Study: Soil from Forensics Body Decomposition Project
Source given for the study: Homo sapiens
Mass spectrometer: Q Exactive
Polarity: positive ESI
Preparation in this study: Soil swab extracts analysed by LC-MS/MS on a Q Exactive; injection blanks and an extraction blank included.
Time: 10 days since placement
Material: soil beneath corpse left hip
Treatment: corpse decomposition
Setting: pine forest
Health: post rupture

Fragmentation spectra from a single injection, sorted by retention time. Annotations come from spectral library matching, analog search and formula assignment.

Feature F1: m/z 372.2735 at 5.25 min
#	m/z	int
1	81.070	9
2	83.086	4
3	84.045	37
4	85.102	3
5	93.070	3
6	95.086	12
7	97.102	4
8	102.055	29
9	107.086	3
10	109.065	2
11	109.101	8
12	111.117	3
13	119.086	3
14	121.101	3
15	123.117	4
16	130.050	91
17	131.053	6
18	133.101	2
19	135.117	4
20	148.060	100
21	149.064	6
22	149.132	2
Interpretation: C20H38NO5+; most likely C20H37NO5 as [M+H]+. No structure assigned. Likely class: Carboxylic acids and derivatives.
Chance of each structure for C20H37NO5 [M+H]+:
2-(pentadecanoylamino)pentanedioic acid, CCCCCCCCCCCCCCC(=O)NC(CCC(=O)O)C(=O)O (in silico) 0.10
none of these 0.90
Assigned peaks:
148.060: C5H10NO4+
130.050: C5H8NO3+
123.117: C9H15+
109.101: C8H13+
102.055: C4H8NO2+
95.086: C7H11+
84.045: C4H6NO+
83.086: C6H11+
81.070: C6H9+

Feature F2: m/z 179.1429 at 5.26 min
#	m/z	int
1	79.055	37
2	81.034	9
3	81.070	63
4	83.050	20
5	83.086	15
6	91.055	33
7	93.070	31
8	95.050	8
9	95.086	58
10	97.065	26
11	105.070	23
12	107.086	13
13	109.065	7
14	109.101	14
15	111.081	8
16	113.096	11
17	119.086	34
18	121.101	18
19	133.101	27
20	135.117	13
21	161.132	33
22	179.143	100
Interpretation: Ion formula C12H19O+; adduct and structure open.
Assigned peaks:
179.143: precursor
161.132: C12H17+ (loss of H2O)
119.086: C9H11+ (loss of C3H8O)
113.096: C7H13O+ (loss of C5H6)
111.081: C7H11O+ (loss of C5H8)
109.101: C8H13+ (loss of C4H6O)
109.065: C7H9O+ (loss of C5H10)
107.086: C8H11+ (loss of C4H8O)
105.070: C8H9+ (loss of C4H10O)
97.065: C6H9O+ (loss of C6H10)
95.086: C7H11+ (loss of C5H8O)
95.050: C6H7O+ (loss of C6H12)
93.070: C7H9+ (loss of C5H10O)
91.055: C7H7+ (loss of C5H12O)
83.086: C6H11+ (loss of C6H8O)
83.050: C5H7O+ (loss of C7H12)
81.070: C6H9+ (loss of C6H10O)
81.034: C5H5O+ (loss of C7H14)
79.055: C6H7+ (loss of C6H12O)

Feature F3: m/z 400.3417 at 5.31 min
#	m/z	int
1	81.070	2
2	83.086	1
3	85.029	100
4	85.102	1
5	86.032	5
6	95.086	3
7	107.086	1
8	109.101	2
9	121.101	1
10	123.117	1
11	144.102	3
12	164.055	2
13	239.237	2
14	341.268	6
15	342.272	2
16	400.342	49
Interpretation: Ion formula C23H46NO4+; adduct and structure open. Likely class: Fatty Acyls.
Assigned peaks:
400.342: precursor
341.268: C20H37O4+ (loss of C3H9N)
85.029: C4H5O2+

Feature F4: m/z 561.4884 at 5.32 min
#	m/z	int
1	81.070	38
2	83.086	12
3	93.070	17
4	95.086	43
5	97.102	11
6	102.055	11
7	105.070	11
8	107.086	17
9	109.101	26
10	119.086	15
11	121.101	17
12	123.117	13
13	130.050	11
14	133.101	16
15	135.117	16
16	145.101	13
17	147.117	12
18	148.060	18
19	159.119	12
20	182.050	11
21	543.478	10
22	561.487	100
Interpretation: Ion formula C36H65O4+; adduct and structure open. Likely class: Fatty Acyls.
Assigned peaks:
561.487: precursor
543.478: C36H63O3+ (loss of H2O)
123.117: C9H15+
119.086: C9H11+
109.101: C8H13+
107.086: C8H11+
105.070: C8H9+
97.102: C7H13+
95.086: C7H11+
93.070: C7H9+
83.086: C6H11+
81.070: C6H9+

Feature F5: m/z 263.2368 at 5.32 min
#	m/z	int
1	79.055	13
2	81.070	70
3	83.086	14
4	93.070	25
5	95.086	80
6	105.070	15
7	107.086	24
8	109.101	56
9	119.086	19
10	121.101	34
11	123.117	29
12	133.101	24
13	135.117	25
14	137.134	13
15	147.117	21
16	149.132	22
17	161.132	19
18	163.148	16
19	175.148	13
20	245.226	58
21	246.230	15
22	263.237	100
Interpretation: Ion formula C18H31O+; adduct and structure open.
Assigned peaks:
263.237: precursor
245.226: C18H29+ (loss of H2O)
175.148: C13H19+ (loss of C5H12O)
163.148: C12H19+ (loss of C6H12O)
161.132: C12H17+ (loss of C6H14O)
149.132: C11H17+ (loss of C7H14O)
123.117: C9H15+ (loss of C9H16O)
119.086: C9H11+ (loss of C9H20O)
109.101: C8H13+ (loss of C10H18O)
107.086: C8H11+ (loss of C10H20O)
105.070: C8H9+ (loss of C10H22O)
95.086: C7H11+ (loss of C11H20O)
93.070: C7H9+ (loss of C11H22O)
83.086: C6H11+ (loss of C12H20O)
81.070: C6H9+ (loss of C12H22O)
79.055: C6H7+ (loss of C12H24O)

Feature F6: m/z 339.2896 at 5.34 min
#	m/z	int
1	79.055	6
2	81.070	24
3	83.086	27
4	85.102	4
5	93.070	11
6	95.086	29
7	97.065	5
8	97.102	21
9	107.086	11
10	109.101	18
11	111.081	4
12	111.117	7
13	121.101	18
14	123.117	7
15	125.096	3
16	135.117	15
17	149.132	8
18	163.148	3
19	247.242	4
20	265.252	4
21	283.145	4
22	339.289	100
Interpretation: Ion formula C21H39O3+; adduct and structure open. Likely class: Glycerolipids.
Assigned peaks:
339.289: precursor
265.252: C18H33O+ (loss of C3H6O2)
247.242: C18H31+ (loss of C3H8O3)
163.148: C12H19+ (loss of C9H20O3)
149.132: C11H17+ (loss of C10H22O3)
125.096: C8H13O+
123.117: C9H15+
111.117: C8H15+
111.081: C7H11O+
109.101: C8H13+
107.086: C8H11+
97.102: C7H13+
97.065: C6H9O+
95.086: C7H11+
93.070: C7H9+
85.102: C6H13+
83.086: C6H11+
81.070: C6H9+
79.055: C6H7+

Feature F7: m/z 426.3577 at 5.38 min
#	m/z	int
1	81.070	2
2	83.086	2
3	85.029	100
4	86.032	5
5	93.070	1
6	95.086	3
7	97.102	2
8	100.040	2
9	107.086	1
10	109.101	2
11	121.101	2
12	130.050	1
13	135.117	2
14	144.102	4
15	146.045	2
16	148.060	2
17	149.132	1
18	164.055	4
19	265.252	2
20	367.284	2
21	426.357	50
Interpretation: Ion formula C25H48NO4+; adduct and structure open. Likely class: Fatty Acyls.
Assigned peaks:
426.357: precursor
85.029: C4H5O2+

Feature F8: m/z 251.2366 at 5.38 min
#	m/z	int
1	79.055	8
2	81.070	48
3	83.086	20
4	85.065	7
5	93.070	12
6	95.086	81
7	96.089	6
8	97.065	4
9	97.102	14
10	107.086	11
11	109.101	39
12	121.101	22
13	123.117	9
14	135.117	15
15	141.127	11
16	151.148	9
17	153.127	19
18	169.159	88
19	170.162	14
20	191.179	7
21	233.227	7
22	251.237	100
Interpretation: Ion formula C17H31O+; adduct and structure open.
Assigned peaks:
251.237: precursor
233.227: C17H29+ (loss of H2O)
191.179: C14H23+ (loss of C3H8O)
169.159: C11H21O+ (loss of C6H10)
153.127: C10H17O+ (loss of C7H14)
151.148: C11H19+ (loss of C6H12O)
141.127: C9H17O+ (loss of C8H14)
123.117: C9H15+ (loss of C8H16O)
109.101: C8H13+ (loss of C9H18O)
107.086: C8H11+ (loss of C9H20O)
97.102: C7H13+ (loss of C10H18O)
97.065: C6H9O+ (loss of C11H22)
95.086: C7H11+ (loss of C10H20O)
93.070: C7H9+ (loss of C10H22O)
85.065: C5H9O+ (loss of C12H22)
83.086: C6H11+ (loss of C11H20O)
81.070: C6H9+ (loss of C11H22O)
79.055: C6H7+ (loss of C11H24O)

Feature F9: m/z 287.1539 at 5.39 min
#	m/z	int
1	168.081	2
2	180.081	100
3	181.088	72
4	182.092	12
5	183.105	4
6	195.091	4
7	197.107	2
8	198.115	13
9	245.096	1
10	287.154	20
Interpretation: C20H19N2+; most likely C20H18N2 as [M+H]+. No structure assigned.
Assigned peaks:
287.154: precursor
198.115: C13H14N2+•
195.091: C13H11N2+ (loss of C7H8)
181.088: C13H11N+•
180.081: C13H10N+ (loss of C7H9N)

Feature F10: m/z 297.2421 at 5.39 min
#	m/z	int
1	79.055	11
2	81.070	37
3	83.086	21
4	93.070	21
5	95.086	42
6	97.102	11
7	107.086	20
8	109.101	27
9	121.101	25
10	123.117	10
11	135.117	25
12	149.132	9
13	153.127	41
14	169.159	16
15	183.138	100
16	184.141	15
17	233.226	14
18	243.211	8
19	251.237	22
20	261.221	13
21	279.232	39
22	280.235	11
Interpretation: Ion formula C18H33O3+; adduct and structure open.
Assigned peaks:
279.232: C18H31O2+ (loss of H2O)
261.221: C18H29O+ (loss of 2 H2O)
251.237: C17H31O+ (loss of CH2O2)
243.211: C18H27+ (loss of 3 H2O)
233.226: C17H29+ (loss of CH2O2 + H2O)
183.138: C11H19O2+ (loss of C7H14O)
169.159: C11H21O+ (loss of C7H12O2)
153.127: C10H17O+ (loss of C8H16O2)
149.132: C11H17+ (loss of C7H16O3)
123.117: C9H15+ (loss of C9H18O3)
109.101: C8H13+ (loss of C10H20O3)
107.086: C8H11+ (loss of C10H22O3)
97.102: C7H13+
95.086: C7H11+
93.070: C7H9+
83.086: C6H11+
81.070: C6H9+
79.055: C6H7+

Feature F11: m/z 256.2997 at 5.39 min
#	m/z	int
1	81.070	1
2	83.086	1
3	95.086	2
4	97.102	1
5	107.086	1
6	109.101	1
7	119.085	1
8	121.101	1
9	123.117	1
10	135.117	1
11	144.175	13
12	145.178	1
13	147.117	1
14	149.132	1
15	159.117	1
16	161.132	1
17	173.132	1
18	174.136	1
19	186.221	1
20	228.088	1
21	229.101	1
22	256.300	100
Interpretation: Ion formula C17H38N+; adduct and structure open. Likely class: Organonitrogen compounds.
Assigned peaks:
256.300: precursor
186.221: C12H28N+ (loss of C5H10)
144.175: C9H22N+ (loss of C8H16)
97.102: C7H13+ (loss of C10H25N)
83.086: C6H11+ (loss of C11H27N)

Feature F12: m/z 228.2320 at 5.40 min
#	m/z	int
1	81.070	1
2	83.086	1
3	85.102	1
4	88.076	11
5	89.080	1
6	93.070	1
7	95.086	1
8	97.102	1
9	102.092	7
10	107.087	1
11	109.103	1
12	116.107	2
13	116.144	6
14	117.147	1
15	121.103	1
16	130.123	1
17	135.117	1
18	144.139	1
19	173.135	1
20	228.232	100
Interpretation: C14H30NO+; most likely C14H29NO as [M+H]+. No structure assigned. Likely class: Fatty Acyls.
Chance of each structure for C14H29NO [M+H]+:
Tetradecanamide, CCCCCCCCCCCCCC(N)=O 0.28
none of these 0.72
Assigned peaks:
228.232: precursor
144.139: C8H18NO+ (loss of C6H12)
130.123: C7H16NO+ (loss of C7H14)
116.144: C7H18N+ (loss of C7H12O)
116.107: C6H14NO+ (loss of C8H16)
102.092: C5H12NO+ (loss of C9H18)
97.102: C7H13+ (loss of C7H17NO)
95.086: C7H11+ (loss of C7H19NO)
93.070: C7H9+ (loss of C7H21NO)
88.076: C4H10NO+ (loss of C10H20)
85.102: C6H13+ (loss of C8H17NO)
83.086: C6H11+ (loss of C8H19NO)
81.070: C6H9+ (loss of C8H21NO)

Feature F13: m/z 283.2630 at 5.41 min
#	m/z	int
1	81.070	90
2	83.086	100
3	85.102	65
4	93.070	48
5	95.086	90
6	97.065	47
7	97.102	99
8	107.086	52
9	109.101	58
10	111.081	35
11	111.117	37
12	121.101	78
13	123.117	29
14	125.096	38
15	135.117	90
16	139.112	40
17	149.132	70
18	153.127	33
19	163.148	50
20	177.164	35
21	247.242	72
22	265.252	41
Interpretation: Ion formula C18H35O2+; adduct and structure open.
Assigned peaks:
265.252: C18H33O+ (loss of H2O)
247.242: C18H31+ (loss of 2 H2O)
153.127: C10H17O+ (loss of C8H18O)
149.132: C11H17+ (loss of C7H18O2)
139.112: C9H15O+ (loss of C9H20O)
125.096: C8H13O+ (loss of C10H22O)
123.117: C9H15+ (loss of C9H20O2)
111.117: C8H15+ (loss of C10H20O2)
111.081: C7H11O+ (loss of C11H24O)
109.101: C8H13+ (loss of C10H22O2)
107.086: C8H11+ (loss of C10H24O2)
97.102: C7H13+ (loss of C11H22O2)
97.065: C6H9O+ (loss of C12H26O)
95.086: C7H11+ (loss of C11H24O2)
93.070: C7H9+ (loss of C11H26O2)
85.102: C6H13+ (loss of C12H22O2)
83.086: C6H11+
81.070: C6H9+

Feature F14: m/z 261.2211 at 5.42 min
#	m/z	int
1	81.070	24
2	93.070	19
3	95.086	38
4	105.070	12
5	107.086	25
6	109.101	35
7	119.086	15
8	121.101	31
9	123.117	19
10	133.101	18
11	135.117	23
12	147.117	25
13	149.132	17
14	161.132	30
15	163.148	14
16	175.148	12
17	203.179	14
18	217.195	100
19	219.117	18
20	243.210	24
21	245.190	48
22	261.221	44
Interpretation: Ion formula C18H29O+; adduct and structure open.
Assigned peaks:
261.221: precursor
245.190: C17H25O+ (loss of CH4)
243.210: C18H27+ (loss of H2O)
217.195: C16H25+ (loss of C2H4O)
203.179: C15H23+ (loss of C3H6O)
175.148: C13H19+ (loss of C5H10O)
163.148: C12H19+ (loss of C6H10O)
161.132: C12H17+ (loss of C6H12O)
149.132: C11H17+ (loss of C7H12O)
123.117: C9H15+ (loss of C9H14O)
119.086: C9H11+ (loss of C9H18O)
109.101: C8H13+ (loss of C10H16O)
107.086: C8H11+ (loss of C10H18O)
105.070: C8H9+ (loss of C10H20O)
95.086: C7H11+ (loss of C11H18O)
93.070: C7H9+ (loss of C11H20O)
81.070: C6H9+ (loss of C12H20O)

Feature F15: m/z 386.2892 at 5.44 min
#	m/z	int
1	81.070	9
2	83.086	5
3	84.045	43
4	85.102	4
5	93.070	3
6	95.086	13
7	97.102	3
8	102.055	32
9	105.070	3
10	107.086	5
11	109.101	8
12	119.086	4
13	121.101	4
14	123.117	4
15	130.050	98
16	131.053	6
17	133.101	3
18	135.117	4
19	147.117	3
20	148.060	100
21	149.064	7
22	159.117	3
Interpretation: C21H39NO5, [M+H]+, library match (level 2). SMILES CCCCCCCCCCCCCCCC(=O)NC(CCC(=O)O)C(=O)O Chain, branch and double-bond positions are not determined.
Assigned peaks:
148.060: C5H10NO4+
130.050: C5H8NO3+
123.117: C9H15+
109.101: C8H13+
102.055: C4H8NO2+
97.102: C7H13+
95.086: C7H11+
85.102: C6H13+
84.045: C4H6NO+
83.086: C6H11+
81.070: C6H9+

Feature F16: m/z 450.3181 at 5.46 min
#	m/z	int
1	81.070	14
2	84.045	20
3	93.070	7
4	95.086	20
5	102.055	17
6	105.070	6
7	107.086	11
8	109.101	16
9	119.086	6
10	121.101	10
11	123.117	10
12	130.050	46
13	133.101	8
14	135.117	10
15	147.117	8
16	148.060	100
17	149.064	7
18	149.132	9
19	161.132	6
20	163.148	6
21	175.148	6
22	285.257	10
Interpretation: Formula C26H43NO5 ([M+H]+), rings plus double bonds: 6. No structure assigned.
Assigned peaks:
285.257: C21H33+ (loss of C5H11NO5)
175.148: C13H19+
163.148: C12H19+
161.132: C12H17+
149.132: C11H17+
148.060: C5H10NO4+
130.050: C5H8NO3+
123.117: C9H15+
119.086: C9H11+
109.101: C8H13+
107.086: C8H11+
105.070: C8H9+
102.055: C4H8NO2+
95.086: C7H11+
93.070: C7H9+
84.045: C4H6NO+
81.070: C6H9+

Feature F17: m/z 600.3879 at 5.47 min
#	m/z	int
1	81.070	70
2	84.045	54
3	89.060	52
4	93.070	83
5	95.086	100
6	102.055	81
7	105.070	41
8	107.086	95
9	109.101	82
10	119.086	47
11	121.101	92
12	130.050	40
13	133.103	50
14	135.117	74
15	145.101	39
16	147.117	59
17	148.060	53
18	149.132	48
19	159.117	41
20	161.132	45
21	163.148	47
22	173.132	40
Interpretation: Level 3: related to the [M+H]+ ion of carbenoxolone, CC1(C(=O)O)CCC2(C)CCC3(C)C(=CC(=O)C4C5(C)CCC(OC(=O)CCC(=O)O)C(C)(C)C5CCC43C)C2C1, with +CH3N (+29.0265 Da). Likely C35H53NO7, observed as [M+H]+. The formula is firmer than the structure.
Assigned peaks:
173.132: C13H17+
161.132: C12H17+
149.132: C11H17+
130.050: C5H8NO3+
119.086: C9H11+
109.101: C8H13+
107.086: C8H11+
105.070: C8H9+
95.086: C7H11+
93.070: C7H9+
84.045: C4H6NO+
81.070: C6H9+

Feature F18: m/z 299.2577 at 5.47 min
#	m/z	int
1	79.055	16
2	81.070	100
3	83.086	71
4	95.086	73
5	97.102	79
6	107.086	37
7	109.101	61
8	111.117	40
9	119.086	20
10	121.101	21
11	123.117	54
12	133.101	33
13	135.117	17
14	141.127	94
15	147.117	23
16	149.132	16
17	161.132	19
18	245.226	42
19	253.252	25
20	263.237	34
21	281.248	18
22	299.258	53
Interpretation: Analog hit: FA 18:2 | [M+H]+ | delta +18.0106 | +H2O. That gives C18H35O3+. The formula is firmer than the structure.
Assigned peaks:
299.258: precursor
281.248: C18H33O2+ (loss of H2O)
263.237: C18H31O+ (loss of 2 H2O)
245.226: C18H29+ (loss of 3 H2O)
161.132: C12H17+ (loss of C6H18O3)
149.132: C11H17+ (loss of C7H18O3)
141.127: C9H17O+ (loss of C9H18O2)
123.117: C9H15+ (loss of C9H20O3)
119.086: C9H11+ (loss of C9H24O3)
111.117: C8H15+ (loss of C10H20O3)
109.101: C8H13+ (loss of C10H22O3)
107.086: C8H11+ (loss of C10H24O3)
97.102: C7H13+
95.086: C7H11+
83.086: C6H11+
81.070: C6H9+

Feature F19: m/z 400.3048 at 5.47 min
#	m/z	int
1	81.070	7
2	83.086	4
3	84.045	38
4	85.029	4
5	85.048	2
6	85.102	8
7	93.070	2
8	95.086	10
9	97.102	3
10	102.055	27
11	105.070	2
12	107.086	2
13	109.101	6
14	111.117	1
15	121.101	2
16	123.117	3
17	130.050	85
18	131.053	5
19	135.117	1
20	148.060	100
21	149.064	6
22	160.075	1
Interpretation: Level 2: C22H41NO5 | [M+H]+ | CCCCCCCCCCCCCCCCC(=O)NC(CCC(=O)O)C(=O)O The spectrum does not place double bonds or branches.
Assigned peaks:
148.060: C5H10NO4+
130.050: C5H8NO3+
123.117: C9H15+
111.117: C8H15+
109.101: C8H13+
102.055: C4H8NO2+
97.102: C7H13+
95.086: C7H11+
85.102: C6H13+
85.029: C4H5O2+
84.045: C4H6NO+
83.086: C6H11+
81.070: C6H9+

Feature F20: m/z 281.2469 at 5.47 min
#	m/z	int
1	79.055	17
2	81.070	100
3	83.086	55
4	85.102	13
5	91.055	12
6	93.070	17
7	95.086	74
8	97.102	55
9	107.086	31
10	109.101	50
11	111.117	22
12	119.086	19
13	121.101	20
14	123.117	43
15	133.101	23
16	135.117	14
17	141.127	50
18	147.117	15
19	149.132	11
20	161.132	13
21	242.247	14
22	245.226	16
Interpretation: Ion formula C18H33O2+; adduct and structure open. Likely class: Fatty Acyls.
Assigned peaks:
245.226: C18H29+ (loss of 2 H2O)
149.132: C11H17+ (loss of C7H16O2)
141.127: C9H17O+ (loss of C9H16O)
123.117: C9H15+ (loss of C9H18O2)
119.086: C9H11+ (loss of C9H22O2)
111.117: C8H15+ (loss of C10H18O2)
109.101: C8H13+ (loss of C10H20O2)
107.086: C8H11+ (loss of C10H22O2)
97.102: C7H13+ (loss of C11H20O2)
95.086: C7H11+ (loss of C11H22O2)
93.070: C7H9+ (loss of C11H24O2)
91.055: C7H7+ (loss of C11H26O2)
85.102: C6H13+ (loss of C12H20O2)
83.086: C6H11+ (loss of C12H22O2)
81.070: C6H9+
79.055: C6H7+
